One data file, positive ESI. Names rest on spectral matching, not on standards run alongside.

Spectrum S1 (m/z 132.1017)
> 40 %	86.095 [C5H12N+ loss of CH2O2]
10–40 %	84.082 [C5H10N+ loss of CH4O2] 69.071 [C5H9+ loss of CH5NO2]
≤ 10 %	87.098 88.021 101.061 [C5H9O2+ loss of CH5N] 85.081 93.061
Result: Likely formula C6H13NO2 ([M+H]+, ion C6H14NO2+). Likely class: Carboxylic acids and derivatives. Retention time: 24 s.
Ranked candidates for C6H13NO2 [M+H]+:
- 10% 2-(propylamino)propanoic acid, CCCNC(C)C(=O)O
- 9% Leucine, CC(C)CC(N)C(=O)O
- 81% none of these

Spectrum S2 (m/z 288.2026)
> 40 %	175.119 [C6H15N4O2+ loss of C6H11NO] 70.065 [C4H8N+] 288.203 [C12H26N5O3+ precursor] 271.175 [C12H23N4O3+ loss of NH3]
10–40 %	116.071 [C5H10NO2+ loss of C7H16N4O] 229.156 212.127 112.086 [C5H10N3+ loss of C7H16N2O3] 86.097 [C5H12N+] 130.096 [C5H12N3O+ loss of C7H14N2O2] 166.124 84.081 [C5H10N+] 225.168 [C11H21N4O+ loss of CH5NO2] 158.091 [C6H12N3O2+ loss of C6H14N2O]
Result: Tentative: 2-(2-amino-5-carbamimidamidopentanamido)-3-methylpentanoic acid (C12H25N5O3, [M+H]+), C(=O)(O)C(NC(=O)C(N)CCCN=C(N)N)C(C)CC, or a close isomer. Belongs to Carboxylic acids and derivatives. Retention time: 28 s.

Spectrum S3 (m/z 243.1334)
> 40 %	127.050 [C5H7N2O2+ loss of C6H12O2]
10–40 %	110.023 [C5H4NO2+ loss of C6H15NO2] 117.054 [C5H9O3+ loss of C6H10N2O] 84.043 [C4H6NO+ loss of C7H13NO3] 141.102 [C7H13N2O+ loss of C4H6O3]
≤ 10 %	86.097 [C5H12N+ loss of C6H7NO4] 114.065 109.039 [C5H5N2O+ loss of C6H14O3] 84.081 [C5H10N+ loss of C6H9NO4] 83.061 [C4H7N2+ loss of C7H12O4] 123.079 [C8H11O+ loss of C3H8N2O3] 113.106 [C6H13N2+ loss of C5H6O4] 181.100 120.081 [C8H10N+ loss of C3H9NO4]
Result: Likely formula C11H18N2O4 ([M+H]+, ion C11H19N2O4+). Retention time: 47 s.

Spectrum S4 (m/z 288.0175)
> 40 %	162.055 [C9H8NO2+ loss of CH2O5S]
10–40 %	242.011 [C9H8NO5S+ loss of CH2O2] 84.081 163.057
≤ 10 %	132.103 129.104 136.063 144.044 [C9H6NO+ loss of CH4O6S] 86.098 172.063 130.087 116.069 148.038 120.080
Result: Likely formula C10H9NO7S ([M+H]+, ion C10H10NO7S+). Retention time: 82 s.
Ranked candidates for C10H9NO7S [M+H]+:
- 17% O=C(O)CC1C(=O)Nc2ccc(OS(=O)(=O)O)cc21 (in silico)
- 83% none of these

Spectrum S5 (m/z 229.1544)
> 40 %	116.071 [C5H10NO2+ loss of C6H11NO] 86.096 [C5H12N+ loss of C6H9NO3]
10–40 %	72.081 [C4H10N+ loss of C7H11NO3] 70.065 [C4H8N+ loss of C7H13NO3] 149.060 84.080 [C5H10N+ loss of C6H11NO3] 121.067 123.043 [C7H7O2+ loss of C4H14N2O]
≤ 10 %	110.074 81.068 [C6H9+ loss of C5H12N2O3] 105.070 [C8H9+ loss of C3H12N2O3] 109.064 [C7H9O+ loss of C4H12N2O2] 103.054 [C8H7+ loss of C3H14N2O3] 212.165
Result: Likely formula C11H20N2O3 ([M+H]+, ion C11H21N2O3+). Likely class: Carboxylic acids and derivatives. Retention time: 120 s.
Ranked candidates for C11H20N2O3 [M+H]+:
- 10% Leucylproline, CC(C)CC(N)C(=O)N1CCCC1C(=O)O
- 7% H-Ile-Pro-OH, CCC(C)C(N)C(=O)N1CCCC1C(=O)O
- 83% none of these

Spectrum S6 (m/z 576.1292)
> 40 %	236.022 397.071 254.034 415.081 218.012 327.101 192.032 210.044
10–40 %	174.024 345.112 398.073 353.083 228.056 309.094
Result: No confident match or formula. Retention time: 130 s.

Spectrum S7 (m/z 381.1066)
> 40 %	202.047 [C9H9NNaO3+ loss of C9H9NO3]
10–40 %	162.055 [C9H8NO2+] 173.130
≤ 10 %	105.032 [C7H5O+] 203.050 208.060 [C10H10NO4+ loss of C8H8NNaO2] 295.102 136.075 174.021 129.101 163.058 180.066 101.072 210.046
Result: Ion formula C18H18N2NaO6+; adduct and structure open. Likely class: Benzene and substituted derivatives. Retention time: 132 s.

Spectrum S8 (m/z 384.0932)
> 40 %	162.055 [C9H8NO2+]
10–40 %	208.059 [C10H10NO4+ loss of C6H8O6] 190.050 [C10H8NO3+ loss of C6H10O7]
≤ 10 %	163.057 110.072 120.082 [C8H10N+] 84.080 [C5H10N+] 113.024 [C5H5O3+] 205.096 70.065 [C4H8N+] 136.075 [C8H10NO+] 147.111 141.019 129.102
Result: Likely formula C16H17NO10 ([M+H]+, ion C16H18NO10+). Retention time: 135 s.

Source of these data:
Species: Mus musculus
MS platform: maXis
Preparation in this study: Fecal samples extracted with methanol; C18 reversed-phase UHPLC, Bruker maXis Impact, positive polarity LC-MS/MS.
Material: feces
Method: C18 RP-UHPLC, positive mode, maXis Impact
Extract: methanol
Data set: SEED Mouse Fecal
Accession: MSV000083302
